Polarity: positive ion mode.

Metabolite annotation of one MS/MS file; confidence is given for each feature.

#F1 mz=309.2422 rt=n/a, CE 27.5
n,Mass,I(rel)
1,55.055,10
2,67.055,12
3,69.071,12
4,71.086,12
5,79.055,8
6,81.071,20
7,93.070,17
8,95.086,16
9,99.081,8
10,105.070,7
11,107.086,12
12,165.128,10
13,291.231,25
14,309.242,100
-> Ion formula C19H33O3+; adduct and structure open. Confidence 1.00.
Peaks: 309.242 C19H33O3+ precursor; 291.231 C19H31O2+ (H2O lost); 165.128 C11H17O+; 107.086 C8H11+; 105.070 C8H9+; 99.081 C6H11O+; 95.086 C7H11+; 93.070 C7H9+; 81.071 C6H9+; 79.055 C6H7+; 71.086 C5H11+; 69.071 C5H9+; 67.055 C5H7+; 55.055 C4H7+

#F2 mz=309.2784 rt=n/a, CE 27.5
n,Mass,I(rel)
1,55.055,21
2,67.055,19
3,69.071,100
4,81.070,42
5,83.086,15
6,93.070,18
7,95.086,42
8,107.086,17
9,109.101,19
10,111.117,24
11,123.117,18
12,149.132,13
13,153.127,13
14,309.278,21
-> Ion formula C20H37O2+; adduct and structure open. Likely class: Fatty Acyls. Confidence 1.00.
Peaks: 309.278 C20H37O2+ precursor; 153.127 C10H17O+; 149.132 C11H17+; 123.117 C9H15+; 111.117 C8H15+; 109.101 C8H13+; 107.086 C8H11+; 95.086 C7H11+; 93.070 C7H9+; 83.086 C6H11+; 81.070 C6H9+; 69.071 C5H9+; 67.055 C5H7+; 55.055 C4H7+

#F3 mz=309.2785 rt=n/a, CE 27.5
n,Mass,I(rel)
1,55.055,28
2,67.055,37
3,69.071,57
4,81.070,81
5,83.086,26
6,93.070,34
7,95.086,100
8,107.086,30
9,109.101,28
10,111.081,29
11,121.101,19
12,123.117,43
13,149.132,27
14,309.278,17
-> Ion formula C20H37O2+; adduct and structure open. Likely class: Fatty Acyls. Confidence 1.00.
Peaks: 309.278 C20H37O2+ precursor; 149.132 C11H17+; 123.117 C9H15+; 121.101 C9H13+; 111.081 C7H11O+; 109.101 C8H13+; 107.086 C8H11+; 95.086 C7H11+; 93.070 C7H9+; 83.086 C6H11+; 81.070 C6H9+; 69.071 C5H9+; 67.055 C5H7+; 55.055 C4H7+

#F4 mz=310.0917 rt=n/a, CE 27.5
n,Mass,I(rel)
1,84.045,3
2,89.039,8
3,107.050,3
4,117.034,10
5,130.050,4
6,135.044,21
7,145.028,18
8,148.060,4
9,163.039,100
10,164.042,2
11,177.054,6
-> Ion formula C14H16NO7+; adduct and structure open. Confidence 1.00.
Peaks: 177.054 C10H9O3+; 163.039 C9H7O3+; 145.028 C9H5O2+; 135.044 C8H7O2+; 117.034 C8H5O+; 89.039 C7H5+

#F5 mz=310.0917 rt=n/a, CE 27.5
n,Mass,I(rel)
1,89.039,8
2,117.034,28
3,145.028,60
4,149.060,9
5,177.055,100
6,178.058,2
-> Ion formula C14H16NO7+; adduct and structure open. Confidence 0.99.
Peaks: 177.055 C10H9O3+; 149.060 C9H9O2+; 145.028 C9H5O2+; 117.034 C8H5O+; 89.039 C7H5+

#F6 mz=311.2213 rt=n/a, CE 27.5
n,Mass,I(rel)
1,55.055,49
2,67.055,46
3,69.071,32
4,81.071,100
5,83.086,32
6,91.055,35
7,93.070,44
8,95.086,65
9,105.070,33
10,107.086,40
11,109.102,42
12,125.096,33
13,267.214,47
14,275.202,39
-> Ion formula C18H31O4+; adduct and structure open. Confidence 1.00.
Chance of each structure for C18H30O4 [M+H]+: Sterebin A, CC(=O)C=CC1C(C)(O)C(O)C(O)C2C(C)(C)CCCC21C 24%; other 76%
Peaks: 125.096 C8H13O+; 109.102 C8H13+; 107.086 C8H11+; 105.070 C8H9+; 95.086 C7H11+; 93.070 C7H9+; 91.055 C7H7+; 83.086 C6H11+; 81.071 C6H9+; 69.071 C5H9+; 67.055 C5H7+; 55.055 C4H7+

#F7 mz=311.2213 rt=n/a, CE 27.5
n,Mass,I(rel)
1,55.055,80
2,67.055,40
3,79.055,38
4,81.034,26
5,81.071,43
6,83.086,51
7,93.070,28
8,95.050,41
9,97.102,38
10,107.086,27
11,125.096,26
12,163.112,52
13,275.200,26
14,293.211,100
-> Ion formula C18H31O4+; adduct and structure open. Confidence 1.00.
Peaks: 293.211 C18H29O3+ (H2O lost); 275.200 C18H27O2+ (2 H2O lost); 163.112 C11H15O+; 125.096 C8H13O+; 107.086 C8H11+; 97.102 C7H13+; 95.050 C6H7O+; 93.070 C7H9+; 83.086 C6H11+; 81.071 C6H9+; 81.034 C5H5O+; 79.055 C6H7+; 67.055 C5H7+; 55.055 C4H7+

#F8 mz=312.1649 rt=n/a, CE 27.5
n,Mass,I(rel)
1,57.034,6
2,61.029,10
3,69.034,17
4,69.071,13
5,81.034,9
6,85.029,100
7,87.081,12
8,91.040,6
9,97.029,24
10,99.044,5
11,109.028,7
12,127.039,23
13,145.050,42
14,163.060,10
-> Ion C12H26NO8+, likely [M+NH4]+ of C12H22O8; structure open. Confidence 0.98.
Peaks: 163.060 C6H11O5+; 145.050 C6H9O4+; 127.039 C6H7O3+; 109.028 C6H5O2+; 99.044 C5H7O2+; 97.029 C5H5O2+; 91.040 C3H7O3+; 87.081 C5H11O+; 85.029 C4H5O2+; 81.034 C5H5O+; 69.071 C5H9+; 69.034 C4H5O+; 61.029 C2H5O2+; 57.034 C3H5O+

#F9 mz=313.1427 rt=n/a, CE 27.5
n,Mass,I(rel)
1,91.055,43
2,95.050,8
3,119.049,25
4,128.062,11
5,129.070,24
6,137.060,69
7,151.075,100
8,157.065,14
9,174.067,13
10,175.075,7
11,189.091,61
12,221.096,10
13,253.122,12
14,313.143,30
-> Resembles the [M+H-H2O]+ spectrum of 1-(4-hydroxy-3-methoxyphenyl)-6-methoxy-2,3-dimethyl-3,4-dihydro-1H-naphthalene-2,7-diol (COc1cc(C2c3cc(O)c(OC)cc3CC(C)C2(C)O)ccc1O, m/z 327.1591); the precursor differs by -CH2. That gives C19H21O4+. The scaffold is a hypothesis.
Peaks: 313.143 C19H21O4+ precursor; 189.091 C12H13O2+; 175.075 C11H11O2+; 174.067 C11H10O2+•; 157.065 C11H9O+; 151.075 C9H11O2+; 137.060 C8H9O2+; 129.070 C10H9+; 128.062 C10H8+•; 119.049 C8H7O+; 91.055 C7H7+

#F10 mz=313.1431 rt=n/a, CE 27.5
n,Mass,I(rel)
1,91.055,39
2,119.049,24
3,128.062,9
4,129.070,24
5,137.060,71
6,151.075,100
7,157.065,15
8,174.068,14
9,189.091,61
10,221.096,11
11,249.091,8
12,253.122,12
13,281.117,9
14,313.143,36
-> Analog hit: 1-(4-hydroxy-3-methoxyphenyl)-6-methoxy-2,3-dimethyl-3,4-dihydro-1H-naphthalene-2,7-diol | COc1cc(C2c3cc(O)c(OC)cc3CC(C)C2(C)O)ccc1O | [M+H-H2O]+ | delta -14.0157 | -CH2. That gives C19H21O4+. The scaffold is a hypothesis.
Peaks: 313.143 C19H21O4+ precursor; 189.091 C12H13O2+; 174.068 C11H10O2+•; 157.065 C11H9O+; 151.075 C9H11O2+; 137.060 C8H9O2+; 129.070 C10H9+; 119.049 C8H7O+; 91.055 C7H7+

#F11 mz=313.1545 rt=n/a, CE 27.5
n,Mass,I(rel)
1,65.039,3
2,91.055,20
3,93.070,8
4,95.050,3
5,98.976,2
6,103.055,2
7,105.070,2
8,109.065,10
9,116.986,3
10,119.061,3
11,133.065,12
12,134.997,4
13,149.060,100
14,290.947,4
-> Ion C18H21N2O3+, likely [M+H]+ of C18H20N2O3; structure open. Likely class: Benzene and substituted derivatives. Confidence 0.99.
Peaks: 149.060 C9H9O2+; 133.065 C9H9O+; 109.065 C7H9O+; 93.070 C7H9+; 91.055 C7H7+

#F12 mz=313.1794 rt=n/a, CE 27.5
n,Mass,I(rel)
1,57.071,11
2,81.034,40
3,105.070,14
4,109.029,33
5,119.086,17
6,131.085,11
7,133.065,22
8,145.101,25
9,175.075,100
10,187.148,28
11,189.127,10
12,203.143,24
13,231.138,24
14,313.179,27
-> Ion formula C20H25O3+; adduct and structure open. Confidence 0.98.
Peaks: 313.179 C20H25O3+ precursor; 231.138 C15H19O2+ (C5H6O lost); 203.143 C14H19O+; 189.127 C13H17O+; 187.148 C14H19+; 175.075 C11H11O2+; 145.101 C11H13+; 133.065 C9H9O+; 131.085 C10H11+; 119.086 C9H11+; 109.029 C6H5O2+; 105.070 C8H9+; 81.034 C5H5O+; 57.071 C4H9+

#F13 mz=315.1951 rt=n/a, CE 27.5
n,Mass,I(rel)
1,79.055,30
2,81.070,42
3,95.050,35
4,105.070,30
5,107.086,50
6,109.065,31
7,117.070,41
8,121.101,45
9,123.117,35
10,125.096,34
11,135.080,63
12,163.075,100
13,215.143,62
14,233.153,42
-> Ion formula C20H27O3+; adduct and structure open. Confidence 1.00.
Peaks: 233.153 C15H21O2+ (C5H6O lost); 215.143 C15H19O+; 163.075 C10H11O2+; 135.080 C9H11O+; 125.096 C8H13O+; 123.117 C9H15+; 121.101 C9H13+; 117.070 C9H9+; 109.065 C7H9O+; 107.086 C8H11+; 105.070 C8H9+; 95.050 C6H7O+; 81.070 C6H9+; 79.055 C6H7+

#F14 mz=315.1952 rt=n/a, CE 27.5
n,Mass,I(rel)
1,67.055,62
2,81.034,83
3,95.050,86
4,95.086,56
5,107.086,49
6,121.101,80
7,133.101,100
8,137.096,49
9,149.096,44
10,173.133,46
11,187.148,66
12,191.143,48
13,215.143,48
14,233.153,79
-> Ion formula C20H27O3+; adduct and structure open. Confidence 0.99.
Peaks: 233.153 C15H21O2+ (C5H6O lost); 215.143 C15H19O+; 191.143 C13H19O+; 187.148 C14H19+; 173.133 C13H17+; 149.096 C10H13O+; 137.096 C9H13O+; 133.101 C10H13+; 121.101 C9H13+; 107.086 C8H11+; 95.086 C7H11+; 95.050 C6H7O+; 81.034 C5H5O+; 67.055 C5H7+

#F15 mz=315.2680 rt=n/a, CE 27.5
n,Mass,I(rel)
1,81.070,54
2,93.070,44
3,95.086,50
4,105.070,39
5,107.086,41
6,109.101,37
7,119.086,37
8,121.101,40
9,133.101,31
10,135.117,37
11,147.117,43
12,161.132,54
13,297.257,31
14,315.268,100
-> Ion formula C22H35O+; adduct and structure open. Confidence 1.00.
Chance of each structure: Ganaxolone, CC(=O)C1CCC2C3CCC4CC(C)(O)CCC4(C)C3CCC12C as [M+H-H2O]+ 22%; CC(=O)C1CCC2C3CC=C4CC(C)CCC4(C)C3CCC12C as [M+H]+ 19%; CC(=O)C1CCC2C1(C)CCC1C3(C)CCC(O)CC3CCC12C as [M+H-H2O]+ 7%; CC=C1CCC2C3CCC4CC(C)(O)CCC4(C)C3CC(O)C12C as [M+H-H2O]+ 7%; CC(CO)C1CCC2C3CC=C4CC(O)CCC4(C)C3CCC12C as [M+H-H2O]+ 7%; other 38%
Peaks: 315.268 C22H35O+ precursor; 297.257 C22H33+ (H2O lost); 161.132 C12H17+; 147.117 C11H15+; 135.117 C10H15+; 133.101 C10H13+; 121.101 C9H13+; 119.086 C9H11+; 109.101 C8H13+; 107.086 C8H11+; 105.070 C8H9+; 95.086 C7H11+; 93.070 C7H9+; 81.070 C6H9+

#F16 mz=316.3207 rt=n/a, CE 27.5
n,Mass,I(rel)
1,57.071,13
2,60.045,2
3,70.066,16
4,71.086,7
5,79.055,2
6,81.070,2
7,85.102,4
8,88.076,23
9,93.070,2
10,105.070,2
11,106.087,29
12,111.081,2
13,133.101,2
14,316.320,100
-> Ion formula C19H42NO2+; adduct and structure open. Confidence 1.00.
Peaks: 316.320 C19H42NO2+ precursor; 111.081 C7H11O+; 93.070 C7H9+; 85.102 C6H13+; 81.070 C6H9+; 79.055 C6H7+; 71.086 C5H11+; 57.071 C4H9+

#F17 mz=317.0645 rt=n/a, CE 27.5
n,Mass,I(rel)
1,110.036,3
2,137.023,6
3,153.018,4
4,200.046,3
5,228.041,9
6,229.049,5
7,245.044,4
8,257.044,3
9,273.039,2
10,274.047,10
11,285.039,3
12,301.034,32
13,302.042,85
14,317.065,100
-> 3-O-methylquercetin, C16H12O7, [M+H]+, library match (level 2). SMILES o1c(-c2ccc(O)c(O)c2)c(OC)c(=O)c2c(O)cc(O)cc12 Stereochemistry is not determined. Belongs to Flavonoids.
Peaks: 317.065 C16H13O7+ precursor; 302.042 C15H10O7+•; 301.034 C15H9O7+ (CH4 lost); 285.039 C15H9O6+ (CH4O lost); 274.047 C14H10O6+•; 273.039 C14H9O6+ (C2H4O lost); 257.044 C14H9O5+ (C2H4O2 lost); 245.044 C13H9O5+ (C3H4O2 lost); 229.049 C13H9O4+ (C3H4O3 lost); 228.041 C13H8O4+•; 153.018 C7H5O4+; 137.023 C7H5O3+

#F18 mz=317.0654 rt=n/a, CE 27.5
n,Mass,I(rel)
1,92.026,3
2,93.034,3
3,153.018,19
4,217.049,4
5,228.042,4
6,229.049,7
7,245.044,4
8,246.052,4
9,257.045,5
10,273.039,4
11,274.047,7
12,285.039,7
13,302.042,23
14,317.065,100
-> Ion formula C16H13O7+; adduct and structure open. Likely class: Flavonoids. Confidence 1.00.
Peaks: 317.065 C16H13O7+ precursor; 302.042 C15H10O7+•; 285.039 C15H9O6+ (CH4O lost); 274.047 C14H10O6+•; 273.039 C14H9O6+ (C2H4O lost); 257.045 C14H9O5+ (C2H4O2 lost); 246.052 C13H10O5+•; 245.044 C13H9O5+ (C3H4O2 lost); 229.049 C13H9O4+ (C3H4O3 lost); 228.042 C13H8O4+•; 217.049 C12H9O4+; 153.018 C7H5O4+; 93.034 C6H5O+; 92.026 C6H4O+•

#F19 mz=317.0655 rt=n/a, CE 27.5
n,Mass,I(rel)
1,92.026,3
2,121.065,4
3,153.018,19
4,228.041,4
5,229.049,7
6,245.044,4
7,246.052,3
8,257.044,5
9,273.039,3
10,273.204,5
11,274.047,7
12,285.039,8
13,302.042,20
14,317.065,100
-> Ion formula C16H13O7+; adduct and structure open. Likely class: Flavonoids. Confidence 1.00.
Peaks: 317.065 C16H13O7+ precursor; 302.042 C15H10O7+•; 285.039 C15H9O6+ (CH4O lost); 274.047 C14H10O6+•; 273.039 C14H9O6+ (C2H4O lost); 257.044 C14H9O5+ (C2H4O2 lost); 246.052 C13H10O5+•; 245.044 C13H9O5+ (C3H4O2 lost); 229.049 C13H9O4+ (C3H4O3 lost); 228.041 C13H8O4+•; 153.018 C7H5O4+; 121.065 C8H9O+; 92.026 C6H4O+•

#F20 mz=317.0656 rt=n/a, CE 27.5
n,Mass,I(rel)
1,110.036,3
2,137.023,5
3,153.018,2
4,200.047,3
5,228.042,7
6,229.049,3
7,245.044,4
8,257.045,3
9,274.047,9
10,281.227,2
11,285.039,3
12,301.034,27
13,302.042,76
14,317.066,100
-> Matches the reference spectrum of 3-O-methylquercetin. Formula C16H12O7, ion [M+H]+, structure COc1c(-c2ccc(O)c(O)c2)oc2cc(O)cc(O)c2c1=O.
Peaks: 317.066 C16H13O7+ precursor; 302.042 C15H10O7+•; 301.034 C15H9O7+ (CH4 lost); 285.039 C15H9O6+ (CH4O lost); 274.047 C14H10O6+•; 257.045 C14H9O5+ (C2H4O2 lost); 245.044 C13H9O5+ (C3H4O2 lost); 229.049 C13H9O4+ (C3H4O3 lost); 153.018 C7H5O4+; 137.023 C7H5O3+

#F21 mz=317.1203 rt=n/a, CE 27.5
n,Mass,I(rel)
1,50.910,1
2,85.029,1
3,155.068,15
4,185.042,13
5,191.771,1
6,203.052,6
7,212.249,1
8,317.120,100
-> Ion C12H22NaO8+, likely [M+Na]+ of C12H22O8; structure open. Confidence 1.00.
Peaks: 317.120 C12H22NaO8+ precursor; 203.052 C6H12NaO6+; 185.042 C6H10NaO5+; 155.068 C6H12NaO3+; 85.029 C4H5O2+

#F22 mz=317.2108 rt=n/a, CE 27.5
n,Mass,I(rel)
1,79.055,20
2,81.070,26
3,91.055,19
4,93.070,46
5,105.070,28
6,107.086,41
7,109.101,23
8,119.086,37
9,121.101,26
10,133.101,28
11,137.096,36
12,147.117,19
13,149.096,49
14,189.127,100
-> Ion formula C20H29O3+; adduct and structure open. Confidence 1.00.
Peaks: 189.127 C13H17O+; 149.096 C10H13O+; 147.117 C11H15+; 137.096 C9H13O+; 133.101 C10H13+; 121.101 C9H13+; 119.086 C9H11+; 109.101 C8H13+; 107.086 C8H11+; 105.070 C8H9+; 93.070 C7H9+; 91.055 C7H7+; 81.070 C6H9+; 79.055 C6H7+

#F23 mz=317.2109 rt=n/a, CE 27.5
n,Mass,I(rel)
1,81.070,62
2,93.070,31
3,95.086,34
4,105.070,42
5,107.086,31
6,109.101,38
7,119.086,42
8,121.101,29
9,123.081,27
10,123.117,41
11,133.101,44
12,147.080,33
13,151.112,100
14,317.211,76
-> Ion formula C20H29O3+; adduct and structure open. Confidence 1.00.
Peaks: 317.211 C20H29O3+ precursor; 151.112 C10H15O+; 147.080 C10H11O+; 133.101 C10H13+; 123.117 C9H15+; 123.081 C8H11O+; 121.101 C9H13+; 119.086 C9H11+; 109.101 C8H13+; 107.086 C8H11+; 105.070 C8H9+; 95.086 C7H11+; 93.070 C7H9+; 81.070 C6H9+

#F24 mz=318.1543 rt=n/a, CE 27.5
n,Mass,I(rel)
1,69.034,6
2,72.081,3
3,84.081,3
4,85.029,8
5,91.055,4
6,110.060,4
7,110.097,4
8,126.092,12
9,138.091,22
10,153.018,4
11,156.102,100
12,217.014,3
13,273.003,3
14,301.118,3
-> Ion C14H24NO7+, likely [M+H]+ of C14H23NO7; structure open. Confidence 0.95.
Peaks: 156.102 C8H14NO2+; 138.091 C8H12NO+; 126.092 C7H12NO+; 110.060 C6H8NO+; 91.055 C7H7+; 85.029 C4H5O2+; 69.034 C4H5O+

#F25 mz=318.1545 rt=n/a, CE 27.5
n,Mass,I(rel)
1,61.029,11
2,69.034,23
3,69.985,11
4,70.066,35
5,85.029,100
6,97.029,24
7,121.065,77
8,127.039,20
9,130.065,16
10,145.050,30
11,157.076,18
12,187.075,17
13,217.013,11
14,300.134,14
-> Ion formula C14H24NO7+; adduct and structure open. Confidence 1.00.
Peaks: 187.075 C12H11O2+; 145.050 C6H9O4+; 127.039 C6H7O3+; 121.065 C8H9O+; 97.029 C5H5O2+; 85.029 C4H5O2+; 69.034 C4H5O+; 61.029 C2H5O2+

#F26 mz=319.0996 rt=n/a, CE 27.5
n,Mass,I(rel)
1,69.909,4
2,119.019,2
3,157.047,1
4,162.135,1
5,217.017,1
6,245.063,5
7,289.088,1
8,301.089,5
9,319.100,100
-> Ion formula C11H20NaO9+; adduct and structure open. Confidence 0.93.
Chance of each structure for C11H20O9 [M+Na]+: CC(=O)OCC(CO)OC1OC(CO)C(O)C(O)C1O 11%; other 89%
Peaks: 319.100 C11H20NaO9+ precursor; 301.089 C11H18NaO8+ (H2O lost); 245.063 C8H14NaO7+ (C3H6O2 lost); 157.047 C5H10NaO4+

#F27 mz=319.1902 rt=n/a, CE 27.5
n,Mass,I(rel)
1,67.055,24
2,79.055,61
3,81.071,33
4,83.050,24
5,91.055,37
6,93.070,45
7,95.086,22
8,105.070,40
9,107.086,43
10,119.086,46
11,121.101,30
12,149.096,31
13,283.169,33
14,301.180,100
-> Ion formula C19H27O4+; adduct and structure open. Confidence 1.00.
Peaks: 301.180 C19H25O3+ (H2O lost); 283.169 C19H23O2+ (2 H2O lost); 149.096 C10H13O+; 121.101 C9H13+; 119.086 C9H11+; 107.086 C8H11+; 105.070 C8H9+; 95.086 C7H11+; 93.070 C7H9+; 91.055 C7H7+; 83.050 C5H7O+; 81.071 C6H9+; 79.055 C6H7+; 67.055 C5H7+

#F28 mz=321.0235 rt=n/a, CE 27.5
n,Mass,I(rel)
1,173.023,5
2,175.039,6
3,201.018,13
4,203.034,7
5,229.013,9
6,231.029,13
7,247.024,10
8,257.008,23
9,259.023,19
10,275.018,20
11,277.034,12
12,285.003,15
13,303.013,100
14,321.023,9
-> Ion formula C14H9O9+; adduct and structure open. Confidence 1.00.
Peaks: 321.023 C14H9O9+ precursor; 277.034 C13H9O7+ (CO2 lost); 275.018 C13H7O7+ (CH2O2 lost); 259.023 C13H7O6+ (CH2O3 lost); 247.024 C12H7O6+ (C2H2O3 lost); 231.029 C12H7O5+ (C2H2O4 lost); 203.034 C11H7O4+; 175.039 C10H7O3+

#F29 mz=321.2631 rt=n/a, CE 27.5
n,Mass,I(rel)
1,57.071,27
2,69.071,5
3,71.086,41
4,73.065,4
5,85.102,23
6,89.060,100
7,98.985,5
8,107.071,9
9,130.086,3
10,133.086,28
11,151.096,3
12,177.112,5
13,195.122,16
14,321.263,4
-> Ion C17H37O5+, likely [M+H]+ of C17H36O5; structure open. Likely class: Organooxygen compounds. Confidence 0.97.
Chance of each structure for C17H36O5 [M+H]+: 2-[2-[2-(2-nonoxyethoxy)ethoxy]ethoxy]ethanol, CCCCCCCCCOCCOCCOCCOCCO 30%; 2-[2-[2-[2-(7-methyloctoxy)ethoxy]ethoxy]ethoxy]ethanol, CC(C)CCCCCCOCCOCCOCCOCCO 4%; other 66%
Peaks: 321.263 C17H37O5+ precursor; 195.122 C8H19O5+; 107.071 C4H11O3+; 85.102 C6H13+; 71.086 C5H11+; 69.071 C5H9+; 57.071 C4H9+

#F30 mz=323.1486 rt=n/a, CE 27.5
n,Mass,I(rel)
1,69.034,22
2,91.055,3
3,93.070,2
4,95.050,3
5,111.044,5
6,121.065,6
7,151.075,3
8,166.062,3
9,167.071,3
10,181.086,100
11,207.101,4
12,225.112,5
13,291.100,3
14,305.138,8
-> Ion C17H23O6+, likely [M+H]+ of C17H22O6; structure open. Confidence 0.78.
Peaks: 305.138 C17H21O5+ (H2O lost); 225.112 C12H17O4+ (C5H6O2 lost); 181.086 C10H13O3+; 121.065 C8H9O+; 111.044 C6H7O2+; 69.034 C4H5O+

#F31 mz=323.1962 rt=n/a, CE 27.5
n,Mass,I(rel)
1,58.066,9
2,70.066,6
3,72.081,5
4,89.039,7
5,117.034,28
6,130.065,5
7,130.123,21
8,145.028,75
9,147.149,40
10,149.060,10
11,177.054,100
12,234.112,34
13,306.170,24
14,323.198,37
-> Ion C17H27N2O4+, likely [M+H]+ of C17H26N2O4; structure open. Confidence 0.92.
Chance of each structure for C17H26N2O4 [M+H]+: COc1cc(C=CC(=O)NCCCCNCCCO)ccc1O (in silico) 17%; other 83%
Peaks: 323.198 C17H27N2O4+ precursor; 306.170 C17H24NO4+ (NH3 lost); 234.112 C13H16NO3+ (C4H11NO lost); 177.054 C10H9O3+; 149.060 C9H9O2+; 147.149 C7H19N2O+; 145.028 C9H5O2+; 130.123 C7H16NO+; 130.065 C9H8N+; 117.034 C8H5O+; 89.039 C7H5+; 72.081 C4H10N+; 70.066 C4H8N+; 58.066 C3H8N+

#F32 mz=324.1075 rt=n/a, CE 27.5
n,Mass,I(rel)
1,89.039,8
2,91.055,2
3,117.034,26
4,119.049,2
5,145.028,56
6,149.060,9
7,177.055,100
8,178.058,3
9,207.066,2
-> Ion formula C15H18NO7+; adduct and structure open. Confidence 1.00.
Peaks: 177.055 C10H9O3+; 149.060 C9H9O2+; 145.028 C9H5O2+; 117.034 C8H5O+; 89.039 C7H5+

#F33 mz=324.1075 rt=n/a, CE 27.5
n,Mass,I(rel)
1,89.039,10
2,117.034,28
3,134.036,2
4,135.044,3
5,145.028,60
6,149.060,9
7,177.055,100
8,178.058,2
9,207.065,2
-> Ion formula C15H18NO7+; adduct and structure open. Confidence 1.00.
Peaks: 177.055 C10H9O3+; 149.060 C9H9O2+; 145.028 C9H5O2+; 117.034 C8H5O+; 89.039 C7H5+
